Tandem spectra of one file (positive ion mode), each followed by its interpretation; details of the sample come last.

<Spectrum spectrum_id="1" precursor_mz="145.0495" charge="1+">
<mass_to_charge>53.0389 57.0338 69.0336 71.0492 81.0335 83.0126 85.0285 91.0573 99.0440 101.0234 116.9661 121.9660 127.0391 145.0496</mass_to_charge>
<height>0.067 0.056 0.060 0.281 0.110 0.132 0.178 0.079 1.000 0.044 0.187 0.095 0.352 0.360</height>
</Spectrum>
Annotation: Level 3: related to the [M+H-H2O]+ ion of Monomethyl glutaric acid, COC(=O)CCCC(=O)O, with +O (+15.9949 Da). Ion formula C6H9O4+. Treat the relationship as a lead only. Observed at 358 s.
Assigned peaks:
  53.0389 C4H5+ (loss of C2H4O4)
  57.0338 C3H5O+ (loss of C3H4O3)
  69.0336 C4H5O+ (loss of C2H4O3)
  71.0492 C4H7O+ (loss of C2H2O3)
  81.0335 C5H5O+ (loss of CH2O2 + H2O)
  85.0285 C4H5O2+ (loss of C2H4O2)
  99.0440 C5H7O2+ (loss of CH2O2)
  101.0234 C4H5O3+ (loss of C2H4O)
  127.0391 C6H7O3+ (loss of H2O)
  145.0496 C6H9O4+ (precursor)

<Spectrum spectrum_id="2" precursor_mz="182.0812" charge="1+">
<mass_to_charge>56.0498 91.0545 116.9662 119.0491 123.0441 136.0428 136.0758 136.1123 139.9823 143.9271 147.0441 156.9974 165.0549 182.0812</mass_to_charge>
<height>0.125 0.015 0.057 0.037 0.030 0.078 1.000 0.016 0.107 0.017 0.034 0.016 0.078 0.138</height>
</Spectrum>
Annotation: [M+H]+ of C9H11NO3. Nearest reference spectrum Tyrosine, NC(Cc1ccc(O)cc1)C(=O)O; the fit is partial, so an isomer is as likely. Alternative with the same formula: o-Tyrosine (NC(Cc1ccccc1O)C(=O)O). Class: Organic acids and derivatives / Carboxylic acids and derivatives. Observed at 359 s.
Assigned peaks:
  91.0545 C7H7+ (loss of C2H5NO3)
  119.0491 C8H7O+ (loss of CH5NO2)
  123.0441 C7H7O2+ (loss of C2H5NO)
  136.0758 C8H10NO+ (loss of CH2O2)
  147.0441 C9H7O2+ (loss of H2O + NH3)
  165.0549 C9H9O3+ (loss of NH3)
  182.0812 C9H12NO3+ (precursor)

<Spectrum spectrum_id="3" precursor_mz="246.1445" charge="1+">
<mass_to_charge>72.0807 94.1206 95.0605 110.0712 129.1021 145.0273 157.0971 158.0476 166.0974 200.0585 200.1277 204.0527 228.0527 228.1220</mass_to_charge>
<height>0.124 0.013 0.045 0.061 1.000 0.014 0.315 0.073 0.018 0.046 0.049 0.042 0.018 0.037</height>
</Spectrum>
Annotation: C10H20N3O4+; most likely C10H19N3O4 as [M+H]+. No structure assigned. Class: Carboxylic acids and derivatives. Observed at 365 s.
Candidates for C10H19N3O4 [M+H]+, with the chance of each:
  Gly-Val-Ala, CC(NC(=O)C(NC(=O)CN)C(C)C)C(=O)O, p=0.13
  something else, p=0.87
Assigned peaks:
  72.0807 C4H10N+
  95.0605 C5H7N2+
  110.0712 C5H8N3+
  129.1021 C6H13N2O+
  157.0971 C7H13N2O2+ (loss of C3H7NO2)

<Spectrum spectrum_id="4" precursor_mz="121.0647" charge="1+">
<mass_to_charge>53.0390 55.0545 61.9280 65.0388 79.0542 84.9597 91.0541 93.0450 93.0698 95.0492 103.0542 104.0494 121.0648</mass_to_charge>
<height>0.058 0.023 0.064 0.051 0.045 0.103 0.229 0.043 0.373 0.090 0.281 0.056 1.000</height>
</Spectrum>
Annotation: Composition C8H9O+; not identified further. Class: Phenols. Observed at 363 s.
Assigned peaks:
  53.0390 C4H5+ (loss of C4H4O)
  55.0545 C4H7+ (loss of C4H2O)
  65.0388 C5H5+ (loss of C3H4O)
  79.0542 C6H7+ (loss of C2H2O)
  91.0541 C7H7+ (loss of CH2O)
  93.0698 C7H9+ (loss of CO)
  95.0492 C6H7O+ (loss of C2H2)
  103.0542 C8H7+ (loss of H2O)
  121.0648 C8H9O+ (precursor)

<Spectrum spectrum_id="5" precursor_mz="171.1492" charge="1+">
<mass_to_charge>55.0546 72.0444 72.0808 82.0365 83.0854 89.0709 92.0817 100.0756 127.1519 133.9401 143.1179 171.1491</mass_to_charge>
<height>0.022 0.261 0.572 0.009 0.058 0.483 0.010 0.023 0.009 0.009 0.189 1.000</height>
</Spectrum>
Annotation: C9H19N2O+; most likely C9H18N2O as [M+H]+. No structure assigned. Observed at 361 s.
Candidates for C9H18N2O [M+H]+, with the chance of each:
  3-Cyclohexyl-1,1-dimethylurea, CN(C)C(=O)NC1CCCCC1, p=0.17
  something else, p=0.83
Assigned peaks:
  72.0444 C3H6NO+ (loss of C6H13N)
  72.0808 C4H10N+ (loss of C5H9NO)
  83.0854 C6H11+ (loss of C3H8N2O)
  89.0709 C3H9N2O+ (loss of C6H10)
  143.1179 C7H15N2O+ (loss of C2H4)
  171.1491 C9H19N2O+ (precursor)

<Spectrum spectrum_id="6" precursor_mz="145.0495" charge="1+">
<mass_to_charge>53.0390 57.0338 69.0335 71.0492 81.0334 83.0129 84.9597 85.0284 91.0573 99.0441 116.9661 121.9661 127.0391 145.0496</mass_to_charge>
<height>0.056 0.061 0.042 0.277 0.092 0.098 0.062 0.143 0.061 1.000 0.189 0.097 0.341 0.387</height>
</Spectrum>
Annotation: Composition C6H9O4+; not identified further. Observed at 367 s.
Assigned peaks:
  53.0390 C4H5+ (loss of C2H4O4)
  57.0338 C3H5O+ (loss of C3H4O3)
  69.0335 C4H5O+ (loss of C2H4O3)
  71.0492 C4H7O+ (loss of C2H2O3)
  81.0334 C5H5O+ (loss of CH2O2 + H2O)
  83.0129 C4H3O2+ (loss of C2H6O2)
  85.0284 C4H5O2+ (loss of C2H4O2)
  99.0441 C5H7O2+ (loss of CH2O2)
  127.0391 C6H7O3+ (loss of H2O)
  145.0496 C6H9O4+ (precursor)

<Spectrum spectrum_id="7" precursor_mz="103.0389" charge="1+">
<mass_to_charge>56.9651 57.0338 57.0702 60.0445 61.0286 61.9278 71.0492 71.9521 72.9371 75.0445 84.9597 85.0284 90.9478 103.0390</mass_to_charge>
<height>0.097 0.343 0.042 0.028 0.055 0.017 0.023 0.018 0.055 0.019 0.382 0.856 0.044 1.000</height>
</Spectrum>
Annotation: C4H7O3+; most likely C4H6O3 as [M+H]+. No structure assigned. Observed at 362 s.
Candidates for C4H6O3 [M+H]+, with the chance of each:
  Acetoacetic acid, CC(=O)CC(=O)O, p=0.09
  O=C1CC(O)CO1, p=0.06
  3,4-dihydroxybut-3-en-2-one, CC(=O)C(O)=CO, p=0.05
  something else, p=0.80
Assigned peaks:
  57.0338 C3H5O+ (loss of CH2O2)
  61.0286 C2H5O2+ (loss of C2H2O)
  85.0284 C4H5O2+ (loss of H2O)
  103.0390 C4H7O3+ (precursor)

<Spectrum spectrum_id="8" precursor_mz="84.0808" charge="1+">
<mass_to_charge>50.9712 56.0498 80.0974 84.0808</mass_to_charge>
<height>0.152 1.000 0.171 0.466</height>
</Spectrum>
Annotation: Composition C5H10N+; not identified further. Possibly formed in the source. Observed at 356 s.
Assigned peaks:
  56.0498 C3H6N+ (loss of C2H4)
  84.0808 C5H10N+ (precursor)

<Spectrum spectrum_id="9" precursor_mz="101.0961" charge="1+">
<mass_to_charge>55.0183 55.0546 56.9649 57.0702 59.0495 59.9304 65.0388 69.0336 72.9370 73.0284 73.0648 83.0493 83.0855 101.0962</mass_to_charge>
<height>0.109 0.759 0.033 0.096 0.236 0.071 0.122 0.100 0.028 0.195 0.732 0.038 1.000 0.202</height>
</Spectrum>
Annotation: C6H13O+; most likely C6H12O as [M+H]+. No structure assigned. Observed at 360 s.
Assigned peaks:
  55.0546 C4H7+ (loss of C2H6O)
  57.0702 C4H9+ (loss of C2H4O)
  59.0495 C3H7O+ (loss of C3H6)
  73.0648 C4H9O+ (loss of C2H4)
  83.0855 C6H11+ (loss of H2O)
  101.0962 C6H13O+ (precursor)

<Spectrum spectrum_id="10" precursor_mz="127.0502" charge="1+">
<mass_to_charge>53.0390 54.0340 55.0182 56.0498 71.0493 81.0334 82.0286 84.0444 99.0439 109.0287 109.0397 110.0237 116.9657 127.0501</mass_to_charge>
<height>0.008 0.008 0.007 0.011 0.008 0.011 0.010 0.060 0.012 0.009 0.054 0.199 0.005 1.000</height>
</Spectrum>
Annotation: [M+H]+, C5H6N2O2, Cc1cnc(O)nc1O, Thymine [level 2]. Compound class: Organoheterocyclic compounds > Diazines. Observed at 361 s.
Assigned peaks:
  54.0340 C3H4N+ (loss of C2H3NO2)
  56.0498 C3H6N+ (loss of C2HNO2)
  82.0286 C4H4NO+ (loss of CH3NO)
  84.0444 C4H6NO+ (loss of HNCO)
  109.0397 C5H5N2O+ (loss of H2O)
  110.0237 C5H4NO2+ (loss of NH3)
  127.0501 C5H7N2O2+ (precursor)

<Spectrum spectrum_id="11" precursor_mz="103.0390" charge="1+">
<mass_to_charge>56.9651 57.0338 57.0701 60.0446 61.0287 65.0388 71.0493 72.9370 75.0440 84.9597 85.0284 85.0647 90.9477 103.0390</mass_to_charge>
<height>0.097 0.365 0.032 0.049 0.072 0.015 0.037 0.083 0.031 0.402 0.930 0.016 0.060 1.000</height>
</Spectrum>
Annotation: C4H7O3+; most likely C4H6O3 as [M+H]+. No structure assigned. Observed at 355 s.
Candidates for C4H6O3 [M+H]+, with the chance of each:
  Acetoacetic acid, CC(=O)CC(=O)O, p=0.09
  O=C1CC(O)CO1, p=0.06
  3,4-dihydroxybut-3-en-2-one, CC(=O)C(O)=CO, p=0.05
  something else, p=0.80
Assigned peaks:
  57.0338 C3H5O+ (loss of CH2O2)
  61.0287 C2H5O2+ (loss of C2H2O)
  85.0284 C4H5O2+ (loss of H2O)
  103.0390 C4H7O3+ (precursor)

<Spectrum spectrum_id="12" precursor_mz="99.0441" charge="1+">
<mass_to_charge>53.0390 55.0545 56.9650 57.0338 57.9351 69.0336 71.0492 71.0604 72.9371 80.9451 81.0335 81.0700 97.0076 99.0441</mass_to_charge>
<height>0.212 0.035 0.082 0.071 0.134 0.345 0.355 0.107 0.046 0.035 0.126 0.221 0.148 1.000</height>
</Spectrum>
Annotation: Composition C5H7O2+; not identified further. Observed at 361 s.
Assigned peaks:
  53.0390 C4H5+ (loss of CH2O2)
  55.0545 C4H7+ (loss of CO2)
  57.0338 C3H5O+ (loss of C2H2O)
  69.0336 C4H5O+ (loss of CH2O)
  71.0492 C4H7O+ (loss of CO)
  81.0335 C5H5O+ (loss of H2O)
  99.0441 C5H7O2+ (precursor)

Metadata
Organism: Homo sapiens
Run details: method: LC-MS/MS positive, data-dependent MS2 setting IE0; material: vaginal fluid
Dataset: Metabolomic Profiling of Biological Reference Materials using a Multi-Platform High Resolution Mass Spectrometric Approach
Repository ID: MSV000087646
